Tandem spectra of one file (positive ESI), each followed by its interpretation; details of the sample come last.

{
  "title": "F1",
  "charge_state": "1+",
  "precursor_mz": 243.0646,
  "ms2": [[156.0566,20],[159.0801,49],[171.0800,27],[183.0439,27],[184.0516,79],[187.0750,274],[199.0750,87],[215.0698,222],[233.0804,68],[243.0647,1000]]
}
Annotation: The ion is C14H11O4+. Possibly formed in the source. (p = 1.00). RT 3.5 min.
Assigned peaks: 243.0647 = C14H11O4+ (precursor) | 215.0698 = C13H11O3+ loss of CO | 199.0750 = C13H11O2+ loss of CO2 | 187.0750 = C12H11O2+ loss of C2O2 | 184.0516 = C12H8O2+• | 183.0439 = C12H7O2+ loss of C2H4O2 | 171.0800 = C12H11O+ loss of C2O3 | 159.0801 = C11H11O+ loss of C3O3

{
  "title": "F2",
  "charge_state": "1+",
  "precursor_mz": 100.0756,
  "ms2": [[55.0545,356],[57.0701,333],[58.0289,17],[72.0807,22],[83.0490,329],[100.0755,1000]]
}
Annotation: The ion is C5H10NO+. (p = 1.00). RT 3.6 min.
Assigned peaks: 100.0755 = C5H10NO+ (precursor) | 83.0490 = C5H7O+ loss of NH3 | 72.0807 = C4H10N+ loss of CO | 58.0289 = C2H4NO+ loss of C3H6 | 57.0701 = C4H9+ loss of HNCO | 55.0545 = C4H7+ loss of CH3NO

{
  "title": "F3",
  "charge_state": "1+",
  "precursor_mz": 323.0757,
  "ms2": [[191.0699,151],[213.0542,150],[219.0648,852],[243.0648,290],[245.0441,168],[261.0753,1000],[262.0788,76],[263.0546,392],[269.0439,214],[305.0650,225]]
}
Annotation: The ion is C15H15O8+. (p = 1.00). RT 3.6 min.
Assigned peaks: 305.0650 = C15H13O7+ loss of H2O | 269.0439 = C15H9O5+ loss of 3 H2O | 263.0546 = C13H11O6+ loss of C2H4O2 | 261.0753 = C14H13O5+ loss of CH2O3 | 245.0441 = C13H9O5+ loss of C2H6O3 | 243.0648 = C14H11O4+ loss of CH4O4 | 219.0648 = C12H11O4+ | 213.0542 = C13H9O3+ | 191.0699 = C11H11O3+

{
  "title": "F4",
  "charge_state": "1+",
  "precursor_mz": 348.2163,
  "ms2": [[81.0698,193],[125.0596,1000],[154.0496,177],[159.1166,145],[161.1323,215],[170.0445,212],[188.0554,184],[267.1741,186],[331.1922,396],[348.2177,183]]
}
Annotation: The ion is C20H30NO4+. (p = 1.00). RT 3.6 min.
Assigned peaks: 348.2177 = C20H30NO4+ (precursor) | 267.1741 = C19H23O+ loss of CH7NO3 | 170.0445 = C7H8NO4+ | 161.1323 = C12H17+ | 159.1166 = C12H15+ | 154.0496 = C7H8NO3+ | 125.0596 = C7H9O2+ | 81.0698 = C6H9+

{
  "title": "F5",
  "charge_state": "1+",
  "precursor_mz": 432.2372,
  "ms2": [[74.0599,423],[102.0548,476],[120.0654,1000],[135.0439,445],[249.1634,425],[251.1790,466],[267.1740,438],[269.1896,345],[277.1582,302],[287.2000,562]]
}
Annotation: Ion formula probably C24H34NO6+. (p = 0.59). RT 3.6 min.
Assigned peaks: 287.2000 = C19H27O2+ | 269.1896 = C19H25O+ | 267.1740 = C19H23O+ | 251.1790 = C19H23+ | 249.1634 = C19H21+ | 135.0439 = C8H7O2+ | 120.0654 = C4H10NO3+ | 102.0548 = C4H8NO2+ | 74.0599 = C3H8NO+

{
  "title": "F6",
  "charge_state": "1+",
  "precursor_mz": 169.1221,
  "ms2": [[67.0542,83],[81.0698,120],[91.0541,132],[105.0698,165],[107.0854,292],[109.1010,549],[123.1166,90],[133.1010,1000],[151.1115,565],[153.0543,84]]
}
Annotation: The ion is C10H17O2+. (p = 1.00). RT 3.6 min.
Assigned peaks: 151.1115 = C10H15O+ loss of H2O | 133.1010 = C10H13+ loss of 2 H2O | 123.1166 = C9H15+ loss of CH2O2 | 109.1010 = C8H13+ loss of C2H4O2 | 107.0854 = C8H11+ loss of C2H6O2 | 105.0698 = C8H9+ loss of C2H8O2 | 91.0541 = C7H7+ loss of C3H10O2 | 81.0698 = C6H9+ loss of C4H8O2 | 67.0542 = C5H7+

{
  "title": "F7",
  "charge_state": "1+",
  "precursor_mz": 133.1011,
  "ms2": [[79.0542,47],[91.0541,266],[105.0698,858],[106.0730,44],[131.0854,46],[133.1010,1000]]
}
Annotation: The ion is C10H13+. (p = 1.00). RT 3.6 min.
Assigned peaks: 133.1010 = C10H13+ (precursor) | 105.0698 = C8H9+ loss of C2H4 | 91.0541 = C7H7+ loss of C3H6 | 79.0542 = C6H7+ loss of C4H6

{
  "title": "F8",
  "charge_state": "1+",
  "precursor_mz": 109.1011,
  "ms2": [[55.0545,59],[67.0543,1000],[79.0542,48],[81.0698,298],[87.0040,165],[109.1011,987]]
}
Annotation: The ion is C8H13+. (p = 1.00). RT 3.6 min.
Assigned peaks: 109.1011 = C8H13+ (precursor) | 81.0698 = C6H9+ loss of C2H4 | 79.0542 = C6H7+ loss of C2H6 | 67.0543 = C5H7+ loss of C3H6 | 55.0545 = C4H7+ loss of C4H6

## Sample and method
Sample origin: Alternaria
Acquired on: Q Exactive
This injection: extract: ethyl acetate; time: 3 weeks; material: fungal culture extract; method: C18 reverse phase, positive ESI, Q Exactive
Title: Chemical and Genetic Fungal Diversity
Keywords: LCMS, ALTERNARIA
